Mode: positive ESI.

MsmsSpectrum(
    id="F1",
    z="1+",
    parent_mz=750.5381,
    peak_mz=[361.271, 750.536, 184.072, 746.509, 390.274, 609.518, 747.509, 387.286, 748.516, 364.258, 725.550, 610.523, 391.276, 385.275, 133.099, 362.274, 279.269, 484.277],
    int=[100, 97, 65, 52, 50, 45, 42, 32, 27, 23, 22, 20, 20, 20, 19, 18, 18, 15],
    annotation=["C23H37O3+", "C43H77NO7P+ (precursor)", "", "", "C20H41NO4P+", "", "", "C25H39O3+", "", "C18H39NO4P+", "", "", "", "", "", "", "C19H35O+", "C25H43NO6P+"]
)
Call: Composition C43H77NO7P+; not identified further. Class: Glycerophospholipids. Eluted at 14.1 min.

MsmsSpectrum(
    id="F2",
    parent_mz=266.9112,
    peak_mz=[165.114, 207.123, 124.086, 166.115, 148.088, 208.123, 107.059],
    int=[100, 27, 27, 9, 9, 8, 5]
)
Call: No annotation. Eluted at 14.3 min.

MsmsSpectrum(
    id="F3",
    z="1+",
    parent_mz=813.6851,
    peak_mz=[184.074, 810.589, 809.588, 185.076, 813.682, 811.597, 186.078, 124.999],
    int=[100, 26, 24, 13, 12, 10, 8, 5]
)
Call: sphingomyelin; SM 42:2;O2; C47H93N2O6P; [M+H]+. Eluted at 15.1 min.

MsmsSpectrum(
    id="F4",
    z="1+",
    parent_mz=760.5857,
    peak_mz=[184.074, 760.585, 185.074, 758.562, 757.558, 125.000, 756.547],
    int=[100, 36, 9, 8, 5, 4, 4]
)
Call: Likely formula C42H82NO8P ([M+H]+, ion C42H83NO8P+). Eluted at 15.2 min.

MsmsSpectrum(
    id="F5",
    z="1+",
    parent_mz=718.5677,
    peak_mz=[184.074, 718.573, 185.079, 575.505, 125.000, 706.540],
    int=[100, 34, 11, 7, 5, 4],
    annotation=["", "C40H81NO7P+ (precursor)", "", "C37H67O4+ loss of C3H14NO3P", "", ""]
)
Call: Likely formula C40H80NO7P ([M+H]+, ion C40H81NO7P+). Eluted at 15.4 min.

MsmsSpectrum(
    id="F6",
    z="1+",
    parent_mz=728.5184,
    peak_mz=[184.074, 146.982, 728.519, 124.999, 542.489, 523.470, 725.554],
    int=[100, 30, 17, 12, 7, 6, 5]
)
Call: Composition C38H76NNaO8P+; not identified further. This ion alone may not settle the call. Eluted at 15.4 min.

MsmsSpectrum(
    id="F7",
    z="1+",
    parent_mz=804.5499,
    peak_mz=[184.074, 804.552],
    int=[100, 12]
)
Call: [M+H]+ of PC 38:7, C46H78NO8P. Eluted at 15.5 min.

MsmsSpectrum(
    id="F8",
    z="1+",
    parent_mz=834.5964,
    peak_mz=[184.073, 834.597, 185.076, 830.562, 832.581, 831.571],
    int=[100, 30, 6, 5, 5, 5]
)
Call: [M+H]+ of PC 40:6, C48H84NO8P. Eluted at 15.6 min.

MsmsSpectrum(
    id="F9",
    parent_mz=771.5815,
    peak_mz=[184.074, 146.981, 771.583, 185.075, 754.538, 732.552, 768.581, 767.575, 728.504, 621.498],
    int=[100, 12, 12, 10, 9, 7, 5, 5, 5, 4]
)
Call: No annotation. Eluted at 15.7 min.

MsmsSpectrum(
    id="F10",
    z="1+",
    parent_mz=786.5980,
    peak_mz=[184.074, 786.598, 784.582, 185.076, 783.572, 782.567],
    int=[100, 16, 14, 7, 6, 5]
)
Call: Composition C44H85NO8P+; not identified further. Class: Glycerophospholipids. Eluted at 16.1 min.

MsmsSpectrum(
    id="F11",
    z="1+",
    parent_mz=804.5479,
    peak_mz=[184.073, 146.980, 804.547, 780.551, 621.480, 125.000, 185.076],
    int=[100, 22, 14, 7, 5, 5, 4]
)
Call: [M+H]+ of PC 38:7, C46H78NO8P. Eluted at 16.1 min.

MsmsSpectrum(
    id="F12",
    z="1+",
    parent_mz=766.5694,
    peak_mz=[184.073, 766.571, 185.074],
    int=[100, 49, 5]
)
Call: [M+H]+ of PC O-36:5, C44H80NO7P (rule-based lipid annotation). Eluted at 16.3 min.

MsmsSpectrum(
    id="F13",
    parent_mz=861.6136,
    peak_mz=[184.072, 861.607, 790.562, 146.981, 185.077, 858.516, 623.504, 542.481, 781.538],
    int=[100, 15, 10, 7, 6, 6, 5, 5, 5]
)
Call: No annotation. Eluted at 16.4 min.

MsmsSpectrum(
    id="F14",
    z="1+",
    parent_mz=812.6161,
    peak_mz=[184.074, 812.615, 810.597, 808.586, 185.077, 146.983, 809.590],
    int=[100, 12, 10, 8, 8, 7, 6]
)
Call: Likely formula C46H86NO8P ([M+H]+, ion C46H87NO8P+). Class: Glycerophospholipids. Eluted at 16.5 min.

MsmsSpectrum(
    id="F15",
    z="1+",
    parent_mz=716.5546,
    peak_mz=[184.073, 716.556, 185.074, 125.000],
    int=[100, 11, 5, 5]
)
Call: ether phosphatidylcholine; PC O-32:2; C40H78NO7P; [M+H]+. Eluted at 16.7 min.

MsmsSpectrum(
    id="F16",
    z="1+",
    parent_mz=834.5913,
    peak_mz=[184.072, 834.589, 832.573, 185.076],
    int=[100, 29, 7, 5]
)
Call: [M+H]+ of PC 40:6, C48H84NO8P. Eluted at 16.8 min.

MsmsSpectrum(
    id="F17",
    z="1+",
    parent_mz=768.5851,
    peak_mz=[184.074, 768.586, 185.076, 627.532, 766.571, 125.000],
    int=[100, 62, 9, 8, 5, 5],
    annotation=["", "C44H83NO7P+ (precursor)", "", "C41H71O4+ loss of C3H12NO3P", "", ""]
)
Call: ether phosphatidylcholine; PC O-36:4; C44H82NO7P; [M+H]+. Eluted at 16.8 min.

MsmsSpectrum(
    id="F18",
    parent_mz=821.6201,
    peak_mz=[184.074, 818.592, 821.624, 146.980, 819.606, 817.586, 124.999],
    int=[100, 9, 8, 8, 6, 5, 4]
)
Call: Unassigned. Eluted at 17.0 min.

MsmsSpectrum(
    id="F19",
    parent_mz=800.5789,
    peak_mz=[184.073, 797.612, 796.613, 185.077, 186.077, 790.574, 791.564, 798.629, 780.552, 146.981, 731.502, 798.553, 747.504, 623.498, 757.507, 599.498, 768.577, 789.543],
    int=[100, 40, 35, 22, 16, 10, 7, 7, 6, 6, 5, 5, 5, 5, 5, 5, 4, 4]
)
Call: Unknown. Eluted at 17.0 min.

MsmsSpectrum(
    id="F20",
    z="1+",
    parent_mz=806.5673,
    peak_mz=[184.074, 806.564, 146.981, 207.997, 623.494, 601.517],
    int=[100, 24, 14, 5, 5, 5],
    annotation=["", "C46H81NO8P+ (precursor)", "", "", "", "C39H69O4+"]
)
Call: Likely formula C46H80NO8P ([M+H]+, ion C46H81NO8P+). Class: Glycerophospholipids. Eluted at 17.1 min.

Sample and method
Species: Homo sapiens
Instrument: maXis
Preparation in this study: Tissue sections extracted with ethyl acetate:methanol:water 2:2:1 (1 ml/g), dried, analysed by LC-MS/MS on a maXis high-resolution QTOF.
Sample metadata: material: lung tissue; clinical group: cystic fibrosis; extract: ethyl acetate:methanol:water 2:2:1
Study: Cystic Fibrosis Human lung tissue
